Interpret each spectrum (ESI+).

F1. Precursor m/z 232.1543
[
95.0855 [60] (C7H11+)
97.0647 [171] (C6H9O+)
101.0960 [205] (C6H13O+)
113.0960 [76] (C7H13O+)
129.0909 [999] (C7H13O2+)
155.1066 [500] (C9H15O2+)
157.0858 [167] (C8H13O3+)
197.1170 [53] (C11H17O3+)
215.1278 [247] (C11H19O4+)
]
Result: Ion formula C11H22NO4+; adduct and structure open. RT = 363 s

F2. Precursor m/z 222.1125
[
105.0699 [861] (C8H9+)
122.0964 [82] (C8H12N+)
148.0757 [999] (C9H10NO+)
208.0969 [123] (C11H14NO3+)
222.1124 [272] (precursor)
]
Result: Ion formula C12H16NO3+; adduct and structure open. Likely class: Fatty Acyls. RT = 364 s

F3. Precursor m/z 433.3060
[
93.0700 [55] (C7H9+)
95.0491 [61] (C6H7O+)
95.0856 [42] (C7H11+)
98.0601 [78] (C5H8NO+)
107.0856 [48] (C8H11+)
109.0648 [64] (C7H9O+)
119.0858 [46] (C9H11+)
135.0803 [42] (C9H11O+)
141.0547 [64] (C7H9O3+)
147.0804 [43] (C10H11O+)
151.0758 [45] (C9H11O2+)
164.1071 [297] (C10H14NO+)
167.0706 [44] (C9H11O3+)
173.0963 [44] (C12H13O+)
176.1063 [43] (C11H14NO+)
338.1326 [54]
366.1249 [50]
397.2843 [46] (C25H37N2O2+)
398.1500 [53]
415.1755 [45]
415.2958 [182] (C25H39N2O3+)
433.3079 [999] (precursor)
]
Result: Ion formula C25H41N2O4+; adduct and structure open. RT = 365 s

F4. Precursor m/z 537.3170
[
93.0700 [41] (C7H9+)
94.0652 [54] (C6H8N+)
95.0491 [28] (C6H7O+)
96.0808 [40] (C6H10N+)
102.0551 [98] (C4H8NO2+)
105.0700 [31] (C8H9+)
107.0856 [32] (C8H11+)
114.0914 [94] (C6H12NO+)
119.0857 [29] (C9H11+)
133.1012 [45] (C10H13+)
150.1278 [32] (C10H16N+)
168.1384 [40] (C10H18NO+)
178.1228 [92] (C11H16NO+)
196.1332 [50] (C11H18NO2+)
318.2430 [32] (C20H32NO2+)
336.2530 [48] (C20H34NO3+)
419.2913 [37] (C24H39N2O4+)
437.3011 [138] (C24H41N2O5+)
487.2805 [178] (C27H39N2O6+)
505.2922 [40] (C27H41N2O7+)
519.3079 [70] (C28H43N2O7+)
537.3175 [999] (precursor)
]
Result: Ion formula C28H45N2O8+; adduct and structure open. RT = 366 s

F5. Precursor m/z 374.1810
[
123.0805 [384] (C8H11O+)
177.0910 [267] (C11H13O2+)
191.1066 [264] (C12H15O2+)
201.0913 [366] (C13H13O2+)
205.0862 [266] (C12H13O3+)
219.1017 [421]
229.0867 [313] (C14H13O3+)
233.1172 [500] (C14H17O3+)
247.0965 [496] (C14H15O4+)
251.1278 [286] (C14H19O4+)
261.1124 [658] (C15H17O4+)
265.1072 [374] (C14H17O5+)
279.1228 [717] (C15H19O5+)
289.1073 [384] (C16H17O5+)
293.1386 [521] (C16H21O5+)
297.1331 [293] (C15H21O6+)
307.1178 [806] (C16H19O6+)
311.1491 [412] (C16H23O6+)
321.1332 [471] (C17H21O6+)
325.1283 [693] (C16H21O7+)
339.1439 [999] (C17H23O7+)
357.1543 [397] (C17H25O8+)
]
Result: Likely formula C17H24O8 ([M+NH4]+, ion C17H28NO8+). RT = 367 s

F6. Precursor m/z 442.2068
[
241.1228 [324] (C16H17O2+)
269.1174 [394]
283.1329 [351] (C18H19O3+)
287.1281 [402]
301.1073 [322]
301.1435 [437] (C18H21O4+)
311.1280 [314] (C19H19O4+)
315.1228 [410] (C18H19O5+)
329.1386 [688] (C19H21O5+)
333.1334 [317] (C18H21O6+)
343.1543 [348] (C20H23O5+)
347.1121 [396] (C18H19O7+)
347.1494 [590] (C19H23O6+)
357.1334 [417] (C20H21O6+)
361.1653 [571] (C20H25O6+)
375.1445 [633] (C20H23O7+)
389.1595 [629] (C21H25O7+)
393.1167 [321]
393.1556 [398] (C20H25O8+)
407.1311 [376]
407.1704 [999] (C21H27O8+)
425.1891 [403]
]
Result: Likely formula C21H28O9 ([M+NH4]+, ion C21H32NO9+). RT = 367 s

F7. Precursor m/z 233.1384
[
83.0493 [218] (C5H7O+)
97.0648 [129] (C6H9O+)
101.0597 [116] (C5H9O2+)
111.0440 [999] (C6H7O2+)
115.0753 [869] (C6H11O2+)
129.0546 [743] (C6H9O3+)
143.0703 [482] (C7H11O3+)
147.0652 [84] (C6H11O4+)
159.1169 [97]
161.0809 [441] (C7H13O4+)
190.0974 [120]
201.1118 [335] (C10H17O4+)
215.1276 [113] (C11H19O4+)
]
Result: Likely formula C11H20O5 ([M+H]+, ion C11H21O5+). RT = 367 s.
Ranked candidates for C11H20O5 [M+H]+: 6-O-(4-hydroxybutyl) 1-O-methyl hexanedioate, COC(=O)CCCCC(=O)OCCCCO 0.15; 7-(4-hydroxybutoxy)-7-oxoheptanoic acid, O=C(O)CCCCCC(=O)OCCCCO 0.15; neopentyl glycol adipate, CC(C)(CO)COC(=O)CCCCC(=O)O 0.03; not listed 0.67

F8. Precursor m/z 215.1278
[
81.0701 [192] (C6H9+)
83.0493 [277] (C5H7O+)
95.0855 [599] (C7H11+)
97.0648 [278] (C6H9O+)
107.0856 [187] (C8H11+)
109.1013 [236] (C8H13+)
111.0441 [882] (C6H7O2+)
115.0754 [395] (C6H11O2+)
119.0855 [212] (C9H11+)
123.0805 [724] (C8H11O+)
129.0546 [599] (C6H9O3+)
129.0910 [197] (C7H13O2+)
137.0962 [455] (C9H13O+)
141.0910 [492] (C8H13O2+)
143.0703 [340] (C7H11O3+)
155.1067 [469] (C9H15O2+)
161.0810 [281] (C7H13O4+)
165.0911 [493] (C10H13O2+)
183.0475 [188]
183.1018 [409] (C10H15O3+)
197.1174 [227] (C11H17O3+)
215.1277 [999] (precursor)
]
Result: Ion formula C11H19O4+; adduct and structure open. RT = 368 s

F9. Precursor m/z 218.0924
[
93.0699 [58] (C7H9+)
95.0492 [36]
95.0855 [88]
103.0542 [432] (C8H7+)
104.0494 [43] (C7H6N+)
113.0961 [85]
121.0648 [67] (C8H9O+)
123.0805 [102] (C8H11O+)
130.0651 [115] (C9H8N+)
141.0910 [164]
151.0754 [93] (C9H11O2+)
155.1067 [77]
158.0714 [999] (C9H8N3+)
160.0869 [111] (C9H10N3+)
169.0859 [42]
183.1016 [97]
187.0965 [37]
201.1121 [81]
204.0768 [779] (C10H10N3O2+)
218.0926 [940] (precursor)
]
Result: Likely formula C11H11N3O2 ([M+H]+, ion C11H12N3O2+). Likely class: Diazanaphthalenes. RT = 368 s.
Ranked candidates for C11H11N3O2 [M+H]+: COC(=O)c1nnc2cc(C)c(C)cc2n1 (in silico) 0.14; not listed 0.86

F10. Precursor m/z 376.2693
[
81.0701 [108] (C6H9+)
90.0550 [999] (C3H8NO2+)
93.0699 [48] (C7H9+)
95.0855 [155] (C7H11+)
107.0855 [54] (C8H11+)
109.1012 [126] (C8H13+)
119.0855 [35]
121.1012 [58] (C9H13+)
123.1168 [42] (C9H15+)
133.1012 [40] (C10H13+)
135.1168 [49] (C10H15+)
149.1325 [37]
215.1796 [66] (C16H23+)
233.1902 [80] (C16H25O+)
251.2006 [147] (C16H27O2+)
280.2273 [139] (C17H30NO2+)
291.1227 [32]
308.2220 [116] (C18H30NO3+)
309.1336 [38]
316.2268 [35]
322.2377 [70] (C19H32NO3+)
340.2485 [217] (C19H34NO4+)
]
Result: Likely formula C19H37NO6 ([M+H]+, ion C19H38NO6+). Likely class: Carboxylic acids and derivatives. RT = 368 s

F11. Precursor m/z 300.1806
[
147.0804 [46] (C10H11O+)
152.0706 [101] (C8H10NO2+)
176.1067 [36]
179.1067 [34]
190.1226 [137] (C12H16NO+)
200.1069 [32]
218.1176 [55] (C13H16NO2+)
250.1438 [999] (C14H20NO3+)
265.1433 [47] (C15H21O4+)
268.1543 [571] (C14H22NO4+)
283.1537 [32]
]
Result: Ion formula C15H26NO5+; adduct and structure open. RT = 372 s

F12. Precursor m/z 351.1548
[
164.0706 [39]
199.0873 [36]
203.0822 [53] (C11H11N2O2+)
217.0978 [153] (C12H13N2O2+)
226.0863 [32]
227.0821 [51]
233.0928 [33]
241.0979 [131] (C14H13N2O2+)
242.0811 [51] (C14H12NO3+)
244.0984 [45]
245.0922 [999] (C13H13N2O3+)
259.1084 [150] (C14H15N2O3+)
270.0760 [55] (C15H12NO4+)
273.1239 [99] (C15H17N2O3+)
287.1026 [299] (C15H15N2O4+)
291.1339 [182] (C15H19N2O4+)
319.1290 [366] (C16H19N2O5+)
351.1545 [382] (precursor)
]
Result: Ion formula C17H23N2O6+; adduct and structure open. RT = 373 s

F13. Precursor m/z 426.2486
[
79.0544 [111] (C6H7+)
83.0856 [52] (C6H11+)
94.0651 [141] (C6H8N+)
95.0491 [92] (C6H7O+)
96.0807 [999] (C6H10N+)
97.0647 [141] (C6H9O+)
109.0648 [79] (C7H9O+)
114.0550 [70] (C5H8NO2+)
114.0913 [152] (C6H12NO+)
119.0855 [52] (C9H11+)
122.0600 [63] (C7H8NO+)
161.1325 [72] (C12H17+)
166.0862 [52] (C9H12NO2+)
171.1166 [53] (C13H15+)
184.0968 [135] (C9H14NO3+)
189.1273 [75] (C13H17O+)
207.1378 [49] (C13H19O2+)
231.1379 [104] (C15H19O2+)
249.1485 [86] (C15H21O3+)
277.1434 [86] (C16H21O4+)
408.2380 [380] (C22H34NO6+)
426.2490 [227] (precursor)
]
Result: Ion formula C22H36NO7+; adduct and structure open. RT = 373 s

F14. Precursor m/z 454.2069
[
253.1234 [330]
267.1379 [278]
281.1171 [294]
295.1327 [335] (C19H19O3+)
299.1279 [375]
313.1433 [466] (C19H21O4+)
323.1278 [315] (C20H19O4+)
327.1225 [355] (C19H19O5+)
327.1590 [287] (C20H23O4+)
341.1381 [630] (C20H21O5+)
345.1334 [291] (C19H21O6+)
355.1543 [335] (C21H23O5+)
359.1490 [614] (C20H23O6+)
369.1332 [328] (C21H21O6+)
373.1644 [622] (C21H25O6+)
377.1610 [285]
387.1441 [554] (C21H23O7+)
391.1756 [475] (C21H27O7+)
401.1591 [614] (C22H25O7+)
405.1573 [496]
419.1706 [999] (C22H27O8+)
437.1864 [536]
]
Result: Likely formula C22H28O9 ([M+NH4]+, ion C22H32NO9+). RT = 377 s

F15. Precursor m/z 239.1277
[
85.0285 [873] (C4H5O2+)
95.0855 [486] (C7H11+)
97.0648 [376] (C6H9O+)
107.0855 [511] (C8H11+)
109.0648 [219] (C7H9O+)
119.0855 [227] (C9H11+)
121.0648 [285] (C8H9O+)
123.0804 [300] (C8H11O+)
125.0961 [999] (C8H13O+)
133.1012 [237] (C10H13+)
137.0961 [904] (C9H13O+)
139.0753 [395] (C8H11O2+)
153.0910 [279] (C9H13O2+)
155.1066 [210] (C9H15O2+)
161.0961 [607] (C11H13O+)
163.0754 [393] (C10H11O2+)
179.1066 [818] (C11H15O2+)
181.0859 [225] (C10H13O3+)
197.1171 [302] (C11H17O3+)
203.1066 [285] (C13H15O2+)
221.1172 [739] (C13H17O3+)
239.1275 [716] (precursor)
]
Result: Likely formula C13H18O4 ([M+H]+, ion C13H19O4+). RT = 378 s

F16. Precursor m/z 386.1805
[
117.0546 [628] (C5H9O3+)
203.1068 [323] (C13H15O2+)
213.0913 [277]
231.1018 [475]
245.1175 [530] (C15H17O3+)
259.0968 [348] (C15H15O4+)
263.1280 [356] (C15H19O4+)
273.1125 [500] (C16H17O4+)
273.1484 [289] (C17H21O3+)
277.1074 [304] (C15H17O5+)
291.1228 [711] (C16H19O5+)
301.1072 [285] (C17H17O5+)
305.1386 [514] (C17H21O5+)
309.1336 [329] (C16H21O6+)
319.1178 [592] (C17H19O6+)
323.1493 [542] (C17H23O6+)
333.1331 [417] (C18H21O6+)
333.1701 [436]
337.1284 [598] (C17H21O7+)
351.1440 [999] (C18H23O7+)
351.1812 [388]
369.1547 [673] (C18H25O8+)
]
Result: Likely formula C18H24O8 ([M+NH4]+, ion C18H28NO8+). RT = 379 s

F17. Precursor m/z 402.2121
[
107.0491 [745] (C7H7O+)
149.0961 [999] (C10H13O+)
219.1019 [414] (C13H15O3+)
247.0970 [605]
261.1128 [476]
275.0921 [537]
279.1234 [428]
289.1078 [581] (C16H17O5+)
289.1441 [584] (C17H21O4+)
293.1026 [464]
307.1182 [884] (C16H19O6+)
307.1548 [730] (C17H23O5+)
317.1391 [486] (C18H21O5+)
321.1339 [464] (C17H21O6+)
325.1288 [518] (C16H21O7+)
335.1129 [704]
335.1500 [701] (C18H23O6+)
339.1445 [507] (C17H23O7+)
349.1655 [625] (C19H25O6+)
353.1238 [631]
367.1387 [816]
367.1767 [675]
]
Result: Ion formula C19H32NO8+; adduct and structure open. RT = 382 s

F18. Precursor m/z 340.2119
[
79.0544 [211] (C6H7+)
81.0700 [163] (C6H9+)
91.0542 [330] (C7H7+)
93.0699 [227] (C7H9+)
105.0698 [238] (C8H9+)
107.0491 [194] (C7H7O+)
117.0698 [225] (C9H9+)
119.0855 [233] (C9H11+)
129.0698 [172] (C10H9+)
131.0855 [308] (C10H11+)
133.0648 [142] (C9H9O+)
133.1011 [167] (C10H13+)
143.0855 [154] (C11H11+)
145.1011 [195] (C11H13+)
157.1012 [160] (C12H13+)
159.1168 [132] (C12H15+)
171.1167 [150] (C13H15+)
199.1117 [143]
286.1801 [213] (C18H24NO2+)
304.1907 [526] (C18H26NO3+)
305.1381 [211]
322.2013 [999] (C18H28NO4+)
]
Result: Ion formula C18H30NO5+; adduct and structure open. RT = 383 s

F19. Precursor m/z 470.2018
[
81.0337 [999] (C5H5O+)
82.0370 [268]
141.0545 [566] (C7H9O3+)
220.9548 [568]
221.9582 [361]
269.1176 [257]
297.1123 [329]
311.1280 [254] (C19H19O4+)
315.1229 [323]
329.1386 [386] (C19H21O5+)
343.1174 [319] (C19H19O6+)
357.1330 [438] (C20H21O6+)
357.1706 [259] (C21H25O5+)
375.1441 [479] (C20H23O7+)
389.1594 [368] (C21H25O7+)
403.1385 [446] (C21H23O8+)
407.1711 [260] (C21H27O8+)
417.1531 [324]
417.1926 [296]
421.1456 [380]
435.1599 [705]
453.1725 [284]
]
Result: Likely formula C22H28O10 ([M+NH4]+, ion C22H32NO10+). RT = 383 s

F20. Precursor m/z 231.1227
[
93.0698 [189] (C7H9+)
111.0804 [155] (C7H11O+)
121.0647 [100] (C8H9O+)
139.0752 [999] (C8H11O2+)
153.0909 [40] (C9H13O2+)
157.0860 [37]
167.0702 [662] (C9H11O3+)
171.1016 [59] (C9H15O3+)
185.0808 [53] (C9H13O4+)
199.0963 [59] (C10H15O4+)
]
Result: Likely formula C11H18O5 ([M+H]+, ion C11H19O5+). RT = 384 s.
Ranked candidates for C11H18O5 [M+H]+: dimethyl 4-oxononanedioate, COC(=O)CCCCC(=O)CCC(=O)OC 0.18; not listed 0.82

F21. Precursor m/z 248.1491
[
93.0699 [125] (C7H9+)
111.0804 [99] (C7H11O+)
121.0648 [73] (C8H9O+)
139.0753 [928] (C8H11O2+)
153.0910 [50] (C9H13O2+)
157.0860 [68] (C8H13O3+)
167.0703 [999] (C9H11O3+)
171.1015 [89] (C9H15O3+)
185.0809 [89] (C9H13O4+)
199.0965 [414] (C10H15O4+)
]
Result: Likely formula C11H18O5 ([M+NH4]+, ion C11H22NO5+). Likely class: Keto acids and derivatives. RT = 385 s

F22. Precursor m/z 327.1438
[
109.0648 [278] (C7H9O+)
129.0548 [261] (C6H9O3+)
147.0805 [300] (C10H11O+)
161.0961 [345] (C11H13O+)
171.0803 [351] (C12H11O+)
175.0754 [467] (C11H11O2+)
189.0911 [750] (C12H13O2+)
193.0860 [298] (C11H13O3+)
199.0755 [403] (C13H11O2+)
203.1068 [296] (C13H15O2+)
207.1016 [433] (C12H15O3+)
217.0862 [999] (C13H13O3+)
221.1167 [292] (C13H17O3+)
231.1017 [403] (C14H15O3+)
235.0966 [761] (C13H15O4+)
245.0809 [563] (C14H13O4+)
249.1120 [633] (C14H17O4+)
253.1066 [397] (C13H17O5+)
263.0915 [336] (C14H15O5+)
267.1224 [523] (C14H19O5+)
277.1071 [545] (C15H17O5+)
295.1173 [739] (C15H19O6+)
]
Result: Likely formula C16H22O7 ([M+H]+, ion C16H23O7+). RT = 386 s

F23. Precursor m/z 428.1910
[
245.1173 [387] (C15H17O3+)
255.1026 [399]
273.1133 [581]
287.1288 [529] (C17H19O4+)
301.1080 [480] (C17H17O5+)
301.1448 [395]
305.1397 [386]
315.1237 [599] (C18H19O5+)
315.1602 [459] (C19H23O4+)
319.1185 [376] (C17H19O6+)
333.1344 [819] (C18H21O6+)
347.1500 [592] (C19H23O6+)
351.1451 [426] (C18H23O7+)
361.1290 [715] (C19H21O7+)
361.1668 [361]
365.1610 [588]
375.1441 [468] (C20H23O7+)
375.1820 [486]
379.1400 [691] (C19H23O8+)
393.1551 [999] (C20H25O8+)
393.1934 [716]
411.1625 [547]
]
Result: Likely formula C20H26O9 ([M+NH4]+, ion C20H30NO9+). RT = 387 s

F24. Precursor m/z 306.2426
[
81.0700 [87] (C6H9+)
83.0856 [29] (C6H11+)
84.0445 [23] (C4H6NO+)
93.0699 [44] (C7H9+)
95.0855 [144] (C7H11+)
100.0393 [20] (C4H6NO2+)
102.0549 [81] (C4H8NO2+)
107.0855 [74] (C8H11+)
109.1012 [139] (C8H13+)
119.0856 [22] (C9H11+)
121.1011 [55] (C9H13+)
123.1168 [71] (C9H15+)
135.1167 [51] (C10H15+)
149.1325 [32] (C11H17+)
163.1481 [158] (C12H19+)
170.1175 [80] (C9H16NO2+)
181.1587 [41] (C12H21O+)
239.0915 [21]
246.2216 [50] (C17H28N+)
262.2531 [28] (C18H32N+)
264.2322 [56] (C17H30NO+)
306.2428 [999] (precursor)
]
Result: Ion formula C19H32NO2+; adduct and structure open. RT = 389 s

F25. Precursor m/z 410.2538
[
115.0753 [60] (C6H11O2+)
137.0598 [59] (C8H9O2+)
175.1119 [55] (C12H15O+)
177.0911 [76] (C11H13O2+)
189.1275 [100] (C13H17O+)
213.1275 [178] (C15H17O+)
215.1431 [76] (C15H19O+)
217.1225 [123] (C14H17O2+)
231.1381 [506] (C15H19O2+)
241.1226 [106]
259.1331 [833]
263.1644 [99] (C16H23O3+)
277.1435 [107] (C16H21O4+)
291.1591 [999] (C17H23O4+)
315.1222 [61]
347.1479 [60]
357.1690 [59]
375.1418 [100]
375.1803 [97]
378.2288 [70] (C21H32NO5+)
392.2441 [237] (C22H34NO5+)
393.1523 [99]
]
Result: Ion formula C22H36NO6+; adduct and structure open. Likely class: Prenol lipids. RT = 392 s

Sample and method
Mass spectrometer: Q Exactive
Preparation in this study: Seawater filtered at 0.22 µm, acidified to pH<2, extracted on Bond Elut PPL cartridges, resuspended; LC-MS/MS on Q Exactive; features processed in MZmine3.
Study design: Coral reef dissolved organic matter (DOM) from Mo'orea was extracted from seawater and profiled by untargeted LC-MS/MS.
Run type: standard
Method: Q Exactive LC-MS/MS, PPL extract
Project: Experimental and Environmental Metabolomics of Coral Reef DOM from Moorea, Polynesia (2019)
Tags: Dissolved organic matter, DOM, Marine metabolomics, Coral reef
